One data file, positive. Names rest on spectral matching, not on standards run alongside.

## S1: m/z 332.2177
(58.0672, 1)
(69.0703, 1)
(70.0444, 1)
(70.0655, 10) [C4H8N+]
(72.0812, 23) [C4H10N+]
(84.0447, 3)
(84.0811, 13) [C5H10N+]
(86.0967, 100) [C5H12N+]
(87.1003, 2)
(90.0552, 5) [C3H8NO2+]
(102.0550, 3)
(110.0714, 3)
(111.0553, 2)
(112.8710, 1)
(115.0778, 1)
(120.0808, 1)
(122.9739, 1)
(129.1025, 7) [C6H13N2O+]
(130.0506, 2)
(130.0869, 1)
(136.0623, 3)
(147.1129, 5) [C6H15N2O2+]
(148.0599, 2)
(157.1341, 14) [C8H17N2O+]
(159.0916, 5) [C10H11N2+]
(170.0602, 5) [C11H8NO+]
(185.1286, 7) [C9H17N2O2+]
(185.1653, 31) [C10H21N2O+]
(196.1454, 2)
(197.1288, 2)
(201.0871, 9) [C8H13N2O4+]
(201.1232, 2)
(213.1596, 10) [C11H21N2O2+]
(215.1390, 14) [C10H19N2O3+]
(219.0982, 2)
(243.1346, 7) [C11H19N2O4+]
What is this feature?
Likely formula C15H29N3O5 ([M+H]+, ion C15H30N3O5+). Estimated probability 0.94. RT = 33 s.
Candidates for C15H29N3O5 [M+H]+, with the chance of each: Leu-Val-Thr, CC(C)CC(N)C(=O)NC(C(=O)NC(C(=O)O)C(C)O)C(C)C 8% | Ile-Val-Thr, CCC(C)C(N)C(=O)NC(C(=O)NC(C(=O)O)C(C)O)C(C)C 3% | other 89%

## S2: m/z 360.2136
(70.0655, 9) [C4H8N+]
(72.0811, 68) [C4H10N+]
(73.0846, 2)
(83.0762, 2)
(84.0447, 3)
(84.0810, 15) [C5H10N+]
(86.0966, 100) [C5H12N+]
(87.0999, 2)
(102.0548, 3)
(110.0714, 11) [C5H8N3+]
(120.0811, 2)
(129.1025, 12) [C6H13N2O+]
(130.0867, 3)
(147.1128, 8) [C6H15N2O2+]
(148.0607, 21) [C5H10NO4+]
(175.1199, 6)
(185.1651, 77) [C10H21N2O+]
(213.1599, 25) [C11H21N2O2+]
(218.8759, 2)
(226.9957, 2)
(261.1438, 15) [C11H21N2O5+]
(274.8506, 2)
(347.0211, 2)
What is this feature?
Likely formula C16H29N3O6 ([M+H]+, ion C16H30N3O6+). Estimated probability 0.95. RT = 34 s.
Candidates for C16H29N3O6 [M+H]+, with the chance of each: Ile-Val-Glu, CCC(C)C(N)C(=O)NC(C(=O)NC(CCC(=O)O)C(=O)O)C(C)C 48% | Leu-Val-Glu, CC(C)CC(N)C(=O)NC(C(=O)NC(CCC(=O)O)C(=O)O)C(C)C 6% | Val-Ile-Glu, CCC(C)C(NC(=O)C(N)C(C)C)C(=O)NC(CCC(=O)O)C(=O)O 4% | other 42%

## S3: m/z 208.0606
(58.0659, 2)
(60.0813, 10)
(70.0654, 2)
(84.0811, 7)
(87.0550, 2)
(103.0544, 7) [C8H7+]
(107.0494, 9) [C7H7O+]
(131.0495, 17) [C9H7O+]
(144.0806, 2)
(144.9142, 2)
(147.0449, 2)
(149.0599, 12) [C9H9O2+]
(162.0553, 100) [C9H8NO2+]
(184.9690, 4)
(185.9275, 8)
(190.0497, 3)
(202.9403, 4)
(203.9391, 25)
Identity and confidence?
Likely formula C10H9NO4 ([M+H]+, ion C10H10NO4+). Estimated probability 0.91. RT = 35 s

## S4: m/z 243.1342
(70.0654, 3)
(83.0607, 3)
(84.0446, 65) [C4H6NO+]
(84.0810, 3)
(86.0966, 100) [C5H12N+]
(87.1000, 2)
(129.0659, 9) [C5H9N2O2+]
(129.1024, 2)
(132.1021, 56) [C6H14NO2+]
(141.0661, 5) [C6H9N2O2+]
(152.1076, 1)
(197.1287, 48) [C10H17N2O2+]
(198.1323, 2)
(225.1235, 2)
(243.1339, 8) [precursor]
What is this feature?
Likely formula C11H18N2O4 ([M+H]+, ion C11H19N2O4+). Estimated probability 0.82. RT = 35 s.
Candidates for C11H18N2O4 [M+H]+, with the chance of each: 3-(5-butan-2-yl-3,6-dioxopiperazin-2-yl)propanoic acid, CCC(C)C1NC(=O)C(CCC(=O)O)NC1=O 7% | PyroglutamylIsoleucine, CCC(C)C(NC(=O)C1CCC(=O)N1)C(=O)O 6% | Pyroglutamylleucine, CC(C)CC(NC(=O)C1CCC(=O)N1)C(=O)O 5% | other 82%

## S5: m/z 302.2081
(54.9409, 3)
(55.0549, 4)
(57.0669, 2)
(70.0656, 25) [C4H8N+]
(72.0812, 50) [C4H10N+]
(84.0448, 4)
(84.0810, 18) [C5H10N+]
(86.0966, 100) [C5H12N+]
(88.0394, 3)
(102.0914, 25) [C5H12NO+]
(110.0714, 6) [C5H8N3+]
(129.1020, 6) [C6H13N2O+]
(130.0659, 4) [C9H8N+]
(130.0865, 4) [C6H12NO2+]
(144.0805, 8) [C10H10N+]
(147.1130, 8) [C6H15N2O2+]
(160.0775, 4)
(170.0604, 8)
(185.1650, 46) [C10H21N2O+]
(189.1237, 7) [C8H17N2O3+]
(203.1387, 4) [C9H19N2O3+]
(207.0624, 4)
(213.1599, 18) [C11H21N2O2+]
(241.0714, 5)
Best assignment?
Likely formula C14H27N3O4 ([M+H]+, ion C14H28N3O4+). Estimated probability 0.98. RT = 36 s.
Candidates for C14H27N3O4 [M+H]+, with the chance of each: Ile-Val-Ala, CCC(C)C(N)C(=O)NC(C(=O)NC(C)C(=O)O)C(C)C 7% | Leu-Val-Ala, CC(C)CC(N)C(=O)NC(C(=O)NC(C)C(=O)O)C(C)C 6% | other 87%

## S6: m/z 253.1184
(53.0755, 2)
(60.0449, 72) [C2H6NO+]
(70.0655, 6) [C4H8N+]
(76.0475, 3)
(84.0810, 5) [C5H10N+]
(86.0968, 3) [C5H12N+]
(110.0712, 8)
(120.0810, 100) [C8H10N+ phenylalanine immonium]
(121.0846, 3)
(156.0772, 5)
(166.0865, 100) [C9H12NO2+]
(192.8816, 3)
(207.1136, 21) [C11H15N2O2+]
(253.1193, 4) [precursor]
Best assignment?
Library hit: Ser-phe; C12H16N2O4; [M+H]+; C(N)(CO)C(=O)NC(Cc1ccccc1)C(=O)O. RT = 36 s

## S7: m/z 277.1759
(70.0655, 4)
(72.0811, 3)
(73.9793, 2)
(82.0652, 5) [C5H8N+]
(84.0447, 2)
(84.0808, 9) [C5H10N+]
(86.0967, 13) [C5H12N+]
(88.0759, 5) [C4H10NO+]
(100.0757, 75) [C5H10NO+]
(110.0713, 3)
(118.0863, 100) [C5H12NO2+]
(119.0901, 3)
(120.0811, 4)
(128.0714, 4)
(129.1020, 3)
(134.1720, 2)
(136.0756, 5) [C8H10NO+]
(142.9031, 2)
(147.1135, 2)
(231.0768, 2)
(243.9254, 2)
(245.1423, 3)
(253.8804, 5)
(258.1432, 2)
(259.1664, 5) [C12H23N2O4+]
(277.1760, 31) [precursor]
Annotation?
Likely formula C12H24N2O5 ([M+H]+, ion C12H25N2O5+). Estimated probability 0.98. RT = 37 s

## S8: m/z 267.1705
(59.0437, 3)
(68.9142, 2)
(70.0656, 5) [C4H8N+]
(72.0812, 71) [C4H10N+]
(84.0809, 4)
(86.0966, 5) [C5H12N+]
(89.1077, 3)
(110.0711, 3)
(137.0600, 58) [C8H9O2+]
(172.9587, 4)
(179.0704, 20) [C10H11O3+]
(207.0670, 4)
(250.1441, 100) [C14H20NO3+]
(267.1706, 53) [precursor]
What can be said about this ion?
Likely formula C14H22N2O3 ([M+H]+, ion C14H23N2O3+). Likely class: Phenols. Estimated probability 0.99. RT = 38 s.
Candidates for C14H22N2O3 [M+H]+, with the chance of each: COc1cc(CCC(=O)NCCCCN)ccc1O 52% | other 48%

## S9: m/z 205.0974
(64.0623, 2)
(84.0446, 4)
(84.0810, 4) [C5H10N+]
(86.0958, 2)
(118.0652, 12) [C8H8N+]
(120.0809, 62) [C8H10N+]
(121.0839, 2)
(132.0810, 11) [C9H10N+]
(144.0809, 14) [C10H10N+]
(146.0602, 89) [C9H8NO+]
(152.1545, 2)
(159.0919, 10) [C10H11N2+]
(170.0600, 3)
(177.1024, 4) [C10H13N2O+]
(188.0707, 100) [C11H10NO2+]
(189.0731, 3)
(205.0969, 3) [precursor]
Which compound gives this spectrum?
Ion formula C11H13N2O2+; adduct and structure open. Estimated probability 1.00. RT = 40 s.
Candidates for C11H12N2O2 [M+H]+, with the chance of each: O=C1CNC(=O)C(Cc2ccccc2)N1 25% | other 75%

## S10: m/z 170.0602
(69.8812, 1)
(72.0446, 3)
(72.0811, 10)
(86.0967, 6)
(89.0711, 5)
(111.9309, 1)
(115.0545, 13) [C9H7+]
(124.0762, 2)
(142.0653, 23) [C10H8N+]
(170.0603, 100) [precursor]
Annotation?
Ion formula C11H8NO+; adduct and structure open. Estimated probability 1.00. RT = 41 s.
Candidates for C11H9NO2 [M+H-H2O]+, with the chance of each: Indoleacrylic acid, O=C(O)C=Cc1c[nH]c2ccccc12 30% | 3-amino-2-naphthoic acid, Nc1cc2ccccc2cc1C(=O)O 12% | other 58%

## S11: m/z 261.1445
(84.0446, 30) [C4H6NO+]
(84.0810, 6)
(86.0602, 2) [C4H8NO+]
(86.0966, 100) [C5H12N+]
(87.1000, 3)
(97.9388, 1)
(129.1030, 5)
(130.0501, 16) [C5H8NO3+]
(130.0863, 3)
(132.1021, 57) [C6H14NO2+]
(142.0499, 2) [C6H8NO3+]
(144.0816, 2)
(147.1134, 2)
(152.1078, 1) [C9H14NO+]
(167.0605, 1)
(169.0860, 2) [C9H13O3+]
(198.1131, 13) [C10H16NO3+]
(243.1318, 1)
(244.1181, 14) [C11H18NO5+]
(245.0925, 1)
(261.1436, 7) [precursor]
Annotation?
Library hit: gamma-Glutamylleucine; C11H20N2O5; [M+H]+; CC(C)CC(NC(=O)CCC(N)C(=O)O)C(=O)O. Regioisomers cannot be ruled out by MS2. RT = 51 s

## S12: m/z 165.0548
(69.0337, 1)
(81.0700, 3)
(109.0649, 5) [C7H9O+]
(119.0494, 1)
(120.0810, 22)
(123.0442, 33) [C7H7O2+]
(124.0472, 1)
(137.0599, 100) [C8H9O2+]
(138.0635, 5)
(141.9788, 3)
(142.9667, 4)
(165.0548, 66) [precursor]
Identity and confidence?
Level 4: C9H9O3+. RT = 53 s

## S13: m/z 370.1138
(51.9981, 3)
(67.0834, 2)
(70.0652, 3)
(85.0282, 12) [C4H5O2+]
(110.0713, 4)
(162.0552, 100) [C9H8NO2+]
(172.8556, 3)
(190.0505, 35) [C10H8NO3+]
(208.0608, 40) [C10H10NO4+]
Which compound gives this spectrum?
Ion formula C16H20NO9+; adduct and structure open. Estimated probability 1.00. RT = 58 s

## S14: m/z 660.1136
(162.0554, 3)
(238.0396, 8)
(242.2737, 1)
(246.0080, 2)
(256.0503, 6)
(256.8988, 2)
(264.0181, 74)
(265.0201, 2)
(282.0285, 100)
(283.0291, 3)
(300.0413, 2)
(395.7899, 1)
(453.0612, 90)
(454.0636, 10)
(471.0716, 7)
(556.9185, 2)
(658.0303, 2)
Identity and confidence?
No confident match or formula. RT = 78 s

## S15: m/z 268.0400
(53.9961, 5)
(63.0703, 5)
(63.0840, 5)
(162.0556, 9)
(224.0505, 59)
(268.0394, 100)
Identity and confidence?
Not annotated. RT = 85 s

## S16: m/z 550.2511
(62.0263, 6)
(70.0655, 82) [C4H8N+]
(72.0813, 10) [C4H10N+]
(74.0603, 11) [C3H8NO+]
(86.0965, 11) [C5H12N+]
(120.0806, 8) [C8H10N+]
(164.9158, 6)
(174.1153, 6)
(174.1846, 6) [C10H24NO+]
(184.9754, 6)
(187.1080, 100) [C8H15N2O3+]
(235.1081, 28) [C12H15N2O3+]
(457.2690, 5)
(493.9017, 6)
Best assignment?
Likely formula C25H35N5O9 ([M+H]+, ion C25H36N5O9+). Estimated probability 0.94. RT = 129 s.
Candidates for C25H35N5O9 [M+H]+, with the chance of each: CC(NC(=O)C1CCCN1C(=O)C(NC(=O)C(Cc1ccccc1)NC(=O)C(N)CC(=O)O)C(C)O)C(=O)O (in silico) 20% | other 80%

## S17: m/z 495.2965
(56.0500, 4) [C3H6N+]
(58.0656, 3) [C3H8N+]
(70.0655, 3) [C4H8N+]
(72.0812, 3) [C4H10N+]
(84.0809, 16) [C5H10N+]
(86.0966, 1) [C5H12N+]
(98.0601, 2) [C5H8NO+]
(98.0965, 8) [C6H12N+]
(99.0918, 1) [C5H11N2+]
(100.0757, 21) [C5H10NO+]
(110.0965, 2) [C7H12N+]
(112.1121, 24) [C7H14N+]
(113.0710, 3) [C5H9N2O+]
(129.1386, 8) [C7H17N2+]
(155.1180, 18) [C8H15N2O+]
(169.1336, 3) [C9H17N2O+]
(171.1491, 2) [C9H19N2O+]
(212.1755, 2) [C11H22N3O+]
(213.0911, 6) [C14H13O2+]
(225.0911, 11) [C15H13O2+]
(229.2026, 3) [C11H25N4O+]
(253.0858, 6) [C16H13O3+]
(255.1018, 2) [C16H15O3+]
(271.0963, 6) [C16H15O4+]
(324.1601, 3) [C20H22NO3+]
(350.1757, 5) [C22H24NO3+]
(367.2034, 2) [C22H27N2O3+]
(368.1846, 3)
(421.2128, 8) [C25H29N2O4+]
(452.2546, 9) [C26H34N3O4+]
(453.2570, 2)
(466.2704, 23) [C27H36N3O4+]
(467.2738, 3)
(478.2698, 9) [C28H36N3O4+]
(479.2744, 1)
(495.2968, 100) [precursor]
Best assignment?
Likely formula C28H38N4O4 ([M+H]+, ion C28H39N4O4+). Estimated probability 0.99. RT = 142 s.
Candidates for C28H38N4O4 [M+H]+, with the chance of each: O=C1CC2NCCCNCCCCN(CCCN1)C(=O)CCc1ccc(O)c(c1)Oc1ccc2cc1 (in silico) 18% | other 82%

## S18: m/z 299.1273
(70.0656, 2)
(81.0703, 4)
(86.0967, 3)
(107.0493, 2)
(123.0442, 100) [C7H7O2+]
(124.0477, 2)
(125.0596, 4) [C7H9O2+]
(133.0649, 5) [C9H9O+]
(137.0600, 11) [C8H9O2+]
(149.0599, 29) [C9H9O2+]
(151.0757, 6) [C9H11O2+]
(161.0600, 4) [C10H9O2+]
(163.0757, 16) [C10H11O2+]
(173.0597, 2)
(175.0756, 50) [C11H11O2+]
(176.0806, 2)
(177.0912, 2)
(189.0915, 6) [C12H13O2+]
(199.0756, 1)
(213.0921, 1)
(253.1230, 2)
(281.1173, 3)
(297.1137, 1)
(299.1278, 96) [precursor]
Best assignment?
Ion formula C18H19O4+; adduct and structure open. Estimated probability 1.00. RT = 142 s

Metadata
Source: Mus musculus
MS platform: Q Exactive
Extract: methanol-water (1:1)
Method: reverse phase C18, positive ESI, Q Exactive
Title: ABX 3D Mouse Plates 1-16
Keywords: 3DMouse
